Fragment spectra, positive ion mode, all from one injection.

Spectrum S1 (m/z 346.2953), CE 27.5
55.0550 / 1 "C4H7+" | 56.0504 / 1 "C3H6N+" | 58.0660 / 17 "C3H8N+" | 67.0551 / 2 "C5H7+" | 69.0705 / 1 "C5H9+" | 70.0657 / 1 "C4H8N+" | 72.0815 / 3 "C4H10N+" | 79.0547 / 1 "C6H7+" | 81.0705 / 2 "C6H9+" | 84.0814 / 1 "C5H10N+" | 93.0705 / 1 "C7H9+" | 95.0859 / 2 "C7H11+" | 107.0494 / 2 "C7H7O+" | 128.1069 / 1 "C7H14NO+" | 284.2578 / 1 "C17H34NO2+ loss of C2H6O2" | 310.2740 / 4 "C19H36NO2+ loss of 2 H2O" | 328.2843 / 5 "C19H38NO3+ loss of H2O" | 346.2950 / 100 "C19H40NO4+ precursor"
Result: C19H40NO4+; most likely C19H39NO4 as [M+H]+. No structure assigned. Confidence 0.92.

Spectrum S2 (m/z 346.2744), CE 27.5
58.0660 / 6 "C3H8N+" | 67.0550 / 2 "C5H7+" | 70.0660 / 3 "C4H8N+" | 72.0815 / 2 "C4H10N+" | 79.0550 / 3 "C6H7+" | 81.0706 / 5 "C6H9+" | 84.0815 / 10 "C5H10N+" | 91.0548 / 14 "C7H7+" | 93.0705 / 4 "C7H9+" | 95.0862 / 1 "C7H11+" | 105.0704 / 1 "C8H9+" | 109.1016 / 1 "C8H13+" | 112.1126 / 2 "C7H14N+" | 117.0702 / 15 "C9H9+" | 121.1014 / 3 "C9H13+" | 161.0962 / 3 "C11H13O+" | 328.2633 / 19 "C22H34NO+ loss of H2O" | 346.2741 / 100 "C22H36NO2+ precursor"
Result: C22H36NO2+; most likely C22H35NO2 as [M+H]+. No structure assigned. Confidence 0.85.

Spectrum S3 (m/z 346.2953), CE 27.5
58.0659 / 2 "C3H8N+" | 67.0549 / 3 "C5H7+" | 70.0659 / 2 "C4H8N+" | 79.0549 / 1 "C6H7+" | 81.0705 / 3 "C6H9+" | 84.0814 / 4 "C5H10N+" | 93.0706 / 2 "C7H9+" | 95.0860 / 2 "C7H11+" | 96.0813 / 1 "C6H10N+" | 97.0654 / 2 "C6H9O+" | 107.0495 / 5 "C7H7O+" | 107.0859 / 1 "C8H11+" | 110.0968 / 8 "C7H12N+" | 112.1125 / 7 "C7H14N+" | 128.1071 / 25 "C7H14NO+" | 310.2726 / 4 | 328.2843 / 13 "C19H38NO3+ loss of H2O" | 346.2950 / 100 "C19H40NO4+ precursor"
Result: C19H40NO4+; most likely C19H39NO4 as [M+H]+. No structure assigned. Confidence 0.95.

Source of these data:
Species named by the depositors: Pinellia ternata
Acquired on: Q Exactive
Project: Reference metabolome of Pinellia ternata, several tissues, redundant spectra removed
